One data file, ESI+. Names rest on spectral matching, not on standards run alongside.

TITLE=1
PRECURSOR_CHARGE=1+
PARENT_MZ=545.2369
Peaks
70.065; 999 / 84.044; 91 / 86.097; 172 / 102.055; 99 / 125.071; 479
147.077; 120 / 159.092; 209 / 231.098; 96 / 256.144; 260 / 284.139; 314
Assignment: Fragment formulas: 125.071 C6H9N2O+, 70.065 C4H8N+. Likely formula C25H32N6O8 ([M+H]+, ion C25H33N6O8+). Eluted at 2.8 min.
Structure candidates for C25H32N6O8 [M+H]+, most likely first: NC(=O)CCC(NC(=O)C(CC(=O)O)NC(=O)C(Cc1c[nH]c2ccccc12)NC(=O)C1CCCN1)C(=O)O (in silico): 22% | none of these: 78%

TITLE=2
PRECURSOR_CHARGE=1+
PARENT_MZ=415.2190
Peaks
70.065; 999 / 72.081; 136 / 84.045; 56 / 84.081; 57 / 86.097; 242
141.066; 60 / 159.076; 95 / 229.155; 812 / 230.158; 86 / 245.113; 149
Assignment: Likely formula C18H30N4O7 ([M+H]+, ion C18H31N4O7+). Eluted at 2.8 min.

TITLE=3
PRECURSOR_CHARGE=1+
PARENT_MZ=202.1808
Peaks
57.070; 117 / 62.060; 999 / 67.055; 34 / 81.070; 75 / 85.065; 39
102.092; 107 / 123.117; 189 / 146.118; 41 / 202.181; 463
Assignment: C11H23NO2, [M+H]+: 4-Hydroxy-1-(2-hydroxyethyl)-2,2,6,6-tetramethylpiperidine or an isomer (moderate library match). C1(C)(C)CC(O)CC(C)(C)N1CCO. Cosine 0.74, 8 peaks. Eluted at 2.8 min.

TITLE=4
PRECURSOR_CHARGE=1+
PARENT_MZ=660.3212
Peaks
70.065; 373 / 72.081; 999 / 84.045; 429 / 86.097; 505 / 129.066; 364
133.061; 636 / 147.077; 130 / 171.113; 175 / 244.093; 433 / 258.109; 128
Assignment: Likely formula C27H45N7O12 ([M+H]+, ion C27H46N7O12+). Eluted at 2.9 min.

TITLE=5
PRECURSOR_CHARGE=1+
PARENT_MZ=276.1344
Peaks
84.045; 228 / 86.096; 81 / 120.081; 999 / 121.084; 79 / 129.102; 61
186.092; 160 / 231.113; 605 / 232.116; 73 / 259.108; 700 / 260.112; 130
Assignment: Ion formula C14H18N3O3+; adduct and structure open. Eluted at 2.9 min.
Structure candidates for C14H17N3O3 [M+H]+, most likely first: Cyclo(S-Phe-S-Gln), NC(=O)CCC1NC(=O)C(Cc2ccccc2)NC1=O: 30% | none of these: 70%

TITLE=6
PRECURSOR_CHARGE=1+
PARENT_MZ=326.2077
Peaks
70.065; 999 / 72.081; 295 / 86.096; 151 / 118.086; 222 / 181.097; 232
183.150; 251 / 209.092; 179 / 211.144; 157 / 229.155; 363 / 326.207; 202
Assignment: Fragment formulas: 229.155 C11H21N2O3+, 183.150 C10H19N2O+, 72.081 C4H10N+, 70.065 C4H8N+. Likely formula C16H27N3O4 ([M+H]+, ion C16H28N3O4+). Eluted at 2.9 min.
Structure candidates for C16H27N3O4 [M+H]+, most likely first: Pro-Ile-Pro, CCC(C)C(NC(=O)C1CCCN1)C(=O)N1CCCC1C(=O)O: 39% | Pro-Leu-Pro, CC(C)CC(NC(=O)C1CCCN1)C(=O)N1CCCC1C(=O)O: 7% | Ile-Pro-Pro, CCC(C)C(N)C(=O)N1CCCC1C(=O)N1CCCC1C(=O)O: 4% | none of these: 50%

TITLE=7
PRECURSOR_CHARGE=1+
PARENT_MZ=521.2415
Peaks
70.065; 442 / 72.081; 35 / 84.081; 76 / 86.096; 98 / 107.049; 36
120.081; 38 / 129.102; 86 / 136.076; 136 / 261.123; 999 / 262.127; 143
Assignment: Peaks explained: 261.123 C14H17N2O3+, 136.076 C8H10NO+, 129.102 C6H13N2O+, 86.096 C5H12N+, 84.081 C5H10N+, 70.065 C4H8N+. Ion formula C28H33N4O6+; adduct and structure open. Class: Carboxylic acids and derivatives. Eluted at 3.0 min.

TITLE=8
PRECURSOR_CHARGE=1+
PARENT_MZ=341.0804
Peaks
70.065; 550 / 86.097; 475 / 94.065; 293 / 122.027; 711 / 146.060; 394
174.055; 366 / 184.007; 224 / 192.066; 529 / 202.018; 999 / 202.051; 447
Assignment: Likely formula C14H16N2O6S ([M+H]+, ion C14H17N2O6S+). Eluted at 3.0 min.

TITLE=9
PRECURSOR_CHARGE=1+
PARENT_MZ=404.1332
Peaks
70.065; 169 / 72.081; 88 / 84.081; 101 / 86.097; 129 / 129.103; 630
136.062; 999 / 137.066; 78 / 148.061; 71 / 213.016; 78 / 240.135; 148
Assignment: Likely formula C14H22N5O7P ([M+H]+, ion C14H23N5O7P+). Eluted at 3.1 min.
Structure candidates for C14H22N5O7P [M+H]+, most likely first: B-Factor, CCCCOP(=O)(O)OC1C(CO)OC(n2cnc3c(N)ncnc32)C1O: 27% | CCCCOC1C(OP(=O)(O)O)C(CO)OC1n1cnc2c(N)ncnc21 (in silico): 4% | CCCCOP(=O)(O)OC1C(O)C(CO)OC1n1cnc2c(N)ncnc21 (in silico): 3% | none of these: 66%

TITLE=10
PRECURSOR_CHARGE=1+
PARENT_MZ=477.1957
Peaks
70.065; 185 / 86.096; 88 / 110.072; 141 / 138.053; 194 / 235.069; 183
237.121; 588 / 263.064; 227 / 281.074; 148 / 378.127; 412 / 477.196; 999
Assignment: Likely formula C20H30N4O8 ([M+Na]+, ion C20H30N4NaO8+). Eluted at 3.1 min.
Structure candidates for C20H30N4O8 [M+Na]+, most likely first: CC(C)C(NC(=O)C1CCCN1C(=O)C(CCC(=O)O)NC(=O)C1CCC(=O)N1)C(=O)O (in silico): 21% | none of these: 79%

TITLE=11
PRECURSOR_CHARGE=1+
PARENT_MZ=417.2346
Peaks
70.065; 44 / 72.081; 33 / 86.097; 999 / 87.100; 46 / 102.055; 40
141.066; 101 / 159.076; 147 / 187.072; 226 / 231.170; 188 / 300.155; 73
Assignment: Likely formula C18H32N4O7 ([M+H]+, ion C18H33N4O7+). Eluted at 3.1 min.

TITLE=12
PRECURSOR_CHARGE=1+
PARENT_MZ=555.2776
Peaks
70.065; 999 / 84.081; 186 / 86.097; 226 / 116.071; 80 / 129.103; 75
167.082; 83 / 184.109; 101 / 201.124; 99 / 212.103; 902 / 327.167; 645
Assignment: Likely formula C24H38N6O9 ([M+H]+, ion C24H39N6O9+). Eluted at 3.2 min.
Structure candidates for C24H38N6O9 [M+H]+, most likely first: CCC(C)C(NC(=O)C(N)CC(=O)O)C(=O)N1CCCC1C(=O)NC(CC(N)=O)C(=O)N1CCCC1C(=O)O (in silico): 19% | none of these: 81%

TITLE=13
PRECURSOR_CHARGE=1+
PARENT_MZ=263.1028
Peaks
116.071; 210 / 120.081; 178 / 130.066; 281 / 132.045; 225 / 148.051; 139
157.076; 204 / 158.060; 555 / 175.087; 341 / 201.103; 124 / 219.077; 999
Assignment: Likely formula C13H14N2O4 ([M+H]+, ion C13H15N2O4+). Eluted at 3.2 min.

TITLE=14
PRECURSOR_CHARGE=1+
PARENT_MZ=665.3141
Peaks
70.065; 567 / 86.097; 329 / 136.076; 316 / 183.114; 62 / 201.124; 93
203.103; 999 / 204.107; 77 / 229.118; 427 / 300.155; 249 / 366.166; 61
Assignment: Likely formula C30H44N6O11 ([M+H]+, ion C30H45N6O11+). Eluted at 3.2 min.
Structure candidates for C30H44N6O11 [M+H]+, most likely first: CC(C)CC(N)C(=O)NC(CC(=O)O)C(=O)NC(C)C(=O)NC(Cc1ccc(O)cc1)C(=O)N1CCCC1C(=O)NC(CO)C(=O)O (in silico): 14% | none of these: 86%

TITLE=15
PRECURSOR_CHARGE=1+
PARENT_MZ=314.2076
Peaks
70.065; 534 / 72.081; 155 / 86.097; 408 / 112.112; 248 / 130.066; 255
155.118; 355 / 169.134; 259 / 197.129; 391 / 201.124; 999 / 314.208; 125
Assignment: Ion formula C15H28N3O4+; adduct and structure open. Eluted at 3.2 min.

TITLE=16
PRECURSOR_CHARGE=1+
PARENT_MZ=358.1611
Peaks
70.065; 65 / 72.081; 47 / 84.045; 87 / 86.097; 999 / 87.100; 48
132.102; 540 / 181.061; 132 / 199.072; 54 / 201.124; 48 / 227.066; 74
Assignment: Assigned ions: 181.061 C8H9N2O3+, 132.102 C6H14NO2+, 86.097 C5H12N+. Likely formula C15H23N3O7 ([M+H]+, ion C15H24N3O7+). Eluted at 3.3 min.
Structure candidates for C15H23N3O7 [M+H]+, most likely first: CCC(C)C(NC(=O)C(CC(=O)O)NC(=O)C1CCC(=O)N1)C(=O)O (in silico): 14% | none of these: 86%

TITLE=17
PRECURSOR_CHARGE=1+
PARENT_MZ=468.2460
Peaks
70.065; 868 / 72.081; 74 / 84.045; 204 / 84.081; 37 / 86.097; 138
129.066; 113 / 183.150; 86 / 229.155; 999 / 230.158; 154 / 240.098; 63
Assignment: Ion formula C21H34N5O7+; adduct and structure open. Eluted at 3.3 min.

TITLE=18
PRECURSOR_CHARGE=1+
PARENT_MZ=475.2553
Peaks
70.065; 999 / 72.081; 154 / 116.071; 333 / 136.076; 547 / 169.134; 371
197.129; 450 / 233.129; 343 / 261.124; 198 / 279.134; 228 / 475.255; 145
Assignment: Likely formula C24H34N4O6 ([M+H]+, ion C24H35N4O6+). Eluted at 3.4 min.
Structure candidates for C24H34N4O6 [M+H]+, most likely first: CC(C)C(N)C(=O)N1CCCC1C(=O)NC(Cc1ccc(O)cc1)C(=O)N1CCCC1C(=O)O (in silico): 22% | none of these: 78%

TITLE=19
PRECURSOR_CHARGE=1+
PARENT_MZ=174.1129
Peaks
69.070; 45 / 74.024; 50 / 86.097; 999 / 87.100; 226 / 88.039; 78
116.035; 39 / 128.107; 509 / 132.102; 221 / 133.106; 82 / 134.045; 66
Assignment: Putatively N-acetyl-l-leucine (C8H15NO3, [M+H]+): CC(=O)NC(CC(C)C)C(=O)O The spectrum does not separate it from N-Acetyl-D-allo-isoleucine (CCC(C)C(NC(C)=O)C(=O)O). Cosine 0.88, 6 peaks. Eluted at 3.4 min.

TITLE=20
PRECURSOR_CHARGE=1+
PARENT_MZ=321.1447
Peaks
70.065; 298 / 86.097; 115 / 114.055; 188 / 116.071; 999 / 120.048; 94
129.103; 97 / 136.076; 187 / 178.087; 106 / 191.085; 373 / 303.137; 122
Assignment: Likely formula C16H20N2O5 ([M+H]+, ion C16H21N2O5+). Eluted at 3.5 min.
Structure candidates for C16H20N2O5 [M+H]+, most likely first: CC(=O)NC(Cc1ccc(O)cc1)C(=O)N1CCCC1C(=O)O (in silico): 20% | none of these: 80%

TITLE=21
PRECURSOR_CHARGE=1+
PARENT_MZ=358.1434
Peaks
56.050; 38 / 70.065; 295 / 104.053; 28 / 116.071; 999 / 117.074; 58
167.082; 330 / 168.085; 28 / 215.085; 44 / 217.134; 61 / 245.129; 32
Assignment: Main product ions: 217.134 C13H17N2O+, 215.085 C9H15N2O2S+, 167.082 C8H11N2O2+, 116.071 C5H10NO2+, 70.065 C4H8N+. Likely formula C15H23N3O5S ([M+H]+, ion C15H24N3O5S+). Eluted at 3.5 min.
Structure candidates, most likely first: CSCCC(NC(=O)C1CCC(=O)N1)C(=O)N1CCCC1C(=O)O as [M+H]+ (in silico): 20% | Glu-Met-Pro, CSCCC(NC(=O)C(N)CCC(=O)O)C(=O)N1CCCC1C(=O)O as [M+H-H2O]+: 5% | none of these: 75%

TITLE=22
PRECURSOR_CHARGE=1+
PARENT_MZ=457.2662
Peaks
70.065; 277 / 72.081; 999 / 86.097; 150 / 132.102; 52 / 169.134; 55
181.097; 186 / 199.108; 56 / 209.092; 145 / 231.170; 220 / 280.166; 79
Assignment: Fragments: 231.170 C11H23N2O3+, 72.081 C4H10N+, 70.065 C4H8N+. Likely formula C21H36N4O7 ([M+H]+, ion C21H37N4O7+). Eluted at 3.6 min.
Structure candidates for C21H36N4O7 [M+H]+, most likely first: CC(C)CC(NC(=O)C(NC(=O)C1CCCN1C(=O)C(N)CCC(=O)O)C(C)C)C(=O)O (in silico): 13% | CCC(C)C(NC(=O)C(NC(=O)C1CCCN1C(=O)C(N)CCC(=O)O)C(C)C)C(=O)O (in silico): 6% | none of these: 81%

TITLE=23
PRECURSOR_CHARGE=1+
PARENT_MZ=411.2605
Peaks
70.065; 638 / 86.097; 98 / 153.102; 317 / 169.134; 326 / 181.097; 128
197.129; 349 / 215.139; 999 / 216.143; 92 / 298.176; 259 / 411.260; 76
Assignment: Likely formula C20H34N4O5 ([M+H]+, ion C20H35N4O5+). Eluted at 3.6 min.

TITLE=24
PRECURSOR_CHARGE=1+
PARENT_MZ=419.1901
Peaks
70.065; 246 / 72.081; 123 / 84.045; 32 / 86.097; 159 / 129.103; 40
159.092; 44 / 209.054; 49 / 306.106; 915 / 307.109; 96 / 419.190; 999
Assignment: Likely formula C18H28N4O6 ([M+Na]+, ion C18H28N4NaO6+). Eluted at 3.6 min.
Structure candidates for C18H28N4O6 [M+Na]+, most likely first: CCC(C)C(NC(=O)C1CCCN1C(=O)CNC(=O)C1CCC(=O)N1)C(=O)O (in silico): 10% | CC(C)CC(NC(=O)C1CCCN1C(=O)CNC(=O)C1CCC(=O)N1)C(=O)O (in silico): 4% | none of these: 86%

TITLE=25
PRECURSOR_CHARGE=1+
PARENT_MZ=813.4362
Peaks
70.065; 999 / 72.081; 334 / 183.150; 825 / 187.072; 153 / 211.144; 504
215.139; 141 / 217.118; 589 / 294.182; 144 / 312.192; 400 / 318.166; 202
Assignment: Likely formula C36H60N8O13 ([M+H]+, ion C36H61N8O13+). Eluted at 3.7 min.

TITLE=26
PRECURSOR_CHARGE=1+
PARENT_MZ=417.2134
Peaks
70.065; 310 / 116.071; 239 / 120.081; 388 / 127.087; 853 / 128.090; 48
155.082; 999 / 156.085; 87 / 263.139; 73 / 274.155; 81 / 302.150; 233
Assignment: Likely formula C21H28N4O5 ([M+H]+, ion C21H29N4O5+). Eluted at 3.8 min.
Structure candidates for C21H28N4O5 [M+H]+, most likely first: NCC(=O)N1CCCC1C(=O)NC(Cc1ccccc1)C(=O)N1CCCC1C(=O)O (in silico): 21% | none of these: 79%

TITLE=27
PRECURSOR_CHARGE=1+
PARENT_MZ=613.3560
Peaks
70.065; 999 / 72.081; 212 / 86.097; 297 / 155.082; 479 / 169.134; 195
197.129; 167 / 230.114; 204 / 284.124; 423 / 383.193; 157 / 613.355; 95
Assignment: Likely formula C28H48N6O9 ([M+H]+, ion C28H49N6O9+). Eluted at 3.8 min.

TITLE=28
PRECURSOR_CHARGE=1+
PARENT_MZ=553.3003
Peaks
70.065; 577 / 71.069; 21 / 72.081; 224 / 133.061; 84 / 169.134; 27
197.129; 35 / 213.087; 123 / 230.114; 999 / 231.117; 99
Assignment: Ion formula C25H41N6O8+; adduct and structure open. Eluted at 3.8 min.

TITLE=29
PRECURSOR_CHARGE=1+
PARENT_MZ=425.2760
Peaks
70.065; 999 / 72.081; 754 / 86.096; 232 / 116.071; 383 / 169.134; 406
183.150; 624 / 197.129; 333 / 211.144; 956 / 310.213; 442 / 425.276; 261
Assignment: Likely formula C21H36N4O5 ([M+H]+, ion C21H37N4O5+). Eluted at 3.8 min.
Structure candidates for C21H36N4O5 [M+H]+, most likely first: CC(C)CC(N)C(=O)N1CCCC1C(=O)NC(C(=O)N1CCCC1C(=O)O)C(C)C (in silico): 11% | CCC(C)C(N)C(=O)N1CCCC1C(=O)NC(C(=O)N1CCCC1C(=O)O)C(C)C (in silico): 3% | none of these: 86%

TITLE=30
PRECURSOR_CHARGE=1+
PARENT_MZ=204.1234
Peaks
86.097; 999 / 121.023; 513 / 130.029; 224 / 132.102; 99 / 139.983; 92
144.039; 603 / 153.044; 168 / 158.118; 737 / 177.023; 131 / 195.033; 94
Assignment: Main product ions: 158.118 C8H16NO2+, 86.097 C5H12N+. Ion formula C9H18NO4+; adduct and structure open. Class: Carboxylic acids and derivatives. Eluted at 3.8 min.

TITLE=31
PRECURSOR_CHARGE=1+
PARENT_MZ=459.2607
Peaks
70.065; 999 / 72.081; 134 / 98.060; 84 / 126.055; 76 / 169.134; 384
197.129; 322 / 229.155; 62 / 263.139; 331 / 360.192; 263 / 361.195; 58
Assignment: Main product ions: 263.139 C14H19N2O3+, 197.129 C10H17N2O2+, 169.134 C9H17N2O+, 70.065 C4H8N+. Likely formula C24H34N4O5 ([M+H]+, ion C24H35N4O5+). Class: Polypeptides. Eluted at 4.0 min.
Structure candidates for C24H34N4O5 [M+H]+, most likely first: CC(C)C(N)C(=O)N1CCCC1C(=O)N1CCCC1C(=O)NC(Cc1ccccc1)C(=O)O (in silico): 22% | none of these: 78%

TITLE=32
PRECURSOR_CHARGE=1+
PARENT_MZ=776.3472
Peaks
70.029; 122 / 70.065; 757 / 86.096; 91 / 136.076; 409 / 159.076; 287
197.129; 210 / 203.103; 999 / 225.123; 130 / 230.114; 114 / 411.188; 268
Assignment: Main product ions: 203.103 C8H15N2O4+, 159.076 C6H11N2O3+, 136.076 C8H10NO+, 70.065 C4H8N+. Likely formula C35H49N7O13 ([M+H]+, ion C35H50N7O13+). Class: Polypeptides. Eluted at 4.0 min.
Structure candidates for C35H49N7O13 [M+H]+, most likely first: CC(C)CC(NC(=O)C1CCC(=O)N1)C(=O)NC(CC(=O)O)C(=O)NC(C)C(=O)NC(Cc1ccc(O)cc1)C(=O)N1CCCC1C(=O)NC(CO)C(=O)O (in silico): 13% | CCC(C)C(NC(=O)C1CCC(=O)N1)C(=O)NC(CC(=O)O)C(=O)NC(C)C(=O)NC(Cc1ccc(O)cc1)C(=O)N1CCCC1C(=O)NC(CO)C(=O)O (in silico): 5% | none of these: 82%

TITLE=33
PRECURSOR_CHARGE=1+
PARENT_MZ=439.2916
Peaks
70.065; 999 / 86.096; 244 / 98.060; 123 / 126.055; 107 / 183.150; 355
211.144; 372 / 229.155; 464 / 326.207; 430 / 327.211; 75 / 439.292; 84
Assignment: Likely formula C22H38N4O5 ([M+H]+, ion C22H39N4O5+). Class: Polypeptides. Eluted at 4.0 min.
Structure candidates for C22H38N4O5 [M+H]+, most likely first: CC(C)CC(N)C(=O)N1CCCC1C(=O)N1CCCC1C(=O)NC(CC(C)C)C(=O)O: 4% | CCC(C)C(NC(=O)C1CCCN1C(=O)C1CCCN1C(=O)C(N)CC(C)C)C(=O)O (in silico): 4% | CCC(C)C(N)C(=O)N1CCCC1C(=O)N1CCCC1C(=O)NC(C(=O)O)C(C)CC (in silico): 3% | CCC(C)C(N)C(=O)N1CCCC1C(=O)N1CCCC1C(=O)NC(CC(C)C)C(=O)O (in silico): 3% | none of these: 86%

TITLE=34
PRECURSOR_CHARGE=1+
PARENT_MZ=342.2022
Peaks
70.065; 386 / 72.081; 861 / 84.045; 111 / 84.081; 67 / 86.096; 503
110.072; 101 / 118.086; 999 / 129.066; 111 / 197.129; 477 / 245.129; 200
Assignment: Ion formula C16H28N3O5+; adduct and structure open. Eluted at 4.0 min.

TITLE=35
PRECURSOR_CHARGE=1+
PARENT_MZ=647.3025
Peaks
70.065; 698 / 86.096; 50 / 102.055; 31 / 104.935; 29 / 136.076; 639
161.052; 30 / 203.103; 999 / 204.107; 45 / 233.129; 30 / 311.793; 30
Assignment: Peaks explained: 203.103 C8H15N2O4+, 136.076 C8H10NO+, 86.096 C5H12N+, 70.065 C4H8N+. Ion formula C30H43N6O10+; adduct and structure open. Eluted at 4.0 min.

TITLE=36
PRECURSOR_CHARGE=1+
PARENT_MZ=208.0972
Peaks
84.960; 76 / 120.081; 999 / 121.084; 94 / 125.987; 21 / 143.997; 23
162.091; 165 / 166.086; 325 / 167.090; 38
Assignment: Peaks explained: 166.086 C9H12NO2+, 162.091 C10H12NO+, 120.081 C8H10N+. N-acetylphenylalanine, C11H13NO3, [M+H]+, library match (level 2). SMILES CC(=O)NC(Cc1ccccc1)C(=O)O. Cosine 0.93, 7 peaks. Eluted at 4.1 min.

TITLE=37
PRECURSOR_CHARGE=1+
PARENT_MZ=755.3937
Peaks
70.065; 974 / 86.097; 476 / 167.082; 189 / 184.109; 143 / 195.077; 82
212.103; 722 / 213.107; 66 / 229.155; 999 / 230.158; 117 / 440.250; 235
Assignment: Likely formula C33H54N8O12 ([M+H]+, ion C33H55N8O12+). Eluted at 4.1 min.

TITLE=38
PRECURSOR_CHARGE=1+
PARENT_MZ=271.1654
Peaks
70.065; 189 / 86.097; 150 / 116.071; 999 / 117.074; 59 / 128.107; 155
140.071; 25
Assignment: Fragment formulas: 128.107 C7H14NO+, 116.071 C5H10NO2+, 86.097 C5H12N+, 70.065 C4H8N+. Likely formula C13H22N2O4 ([M+H]+, ion C13H23N2O4+). Eluted at 4.2 min.
Structure candidates for C13H22N2O4 [M+H]+, most likely first: CC(=O)NC(CC(C)C)C(=O)N1CCCC1C(=O)O: 10% | CCC(C)C(NC(C)=O)C(=O)N1CCCC1C(=O)O (in silico): 7% | none of these: 83%

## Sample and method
Organism: Staphylococcus aureus
Instrument: Q Exactive
Preparation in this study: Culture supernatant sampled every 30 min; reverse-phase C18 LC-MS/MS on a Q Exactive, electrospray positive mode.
Study design: Exometabolomics of Staphylococcus aureus USA300 grown in two media, RPMI with 10% LB and cation-adjusted Mueller-Hinton broth.
Time: 190 min
Medium: RPMI + 10% LB
Method: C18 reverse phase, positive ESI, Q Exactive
Material: culture supernatant
Strain: USA300
Study: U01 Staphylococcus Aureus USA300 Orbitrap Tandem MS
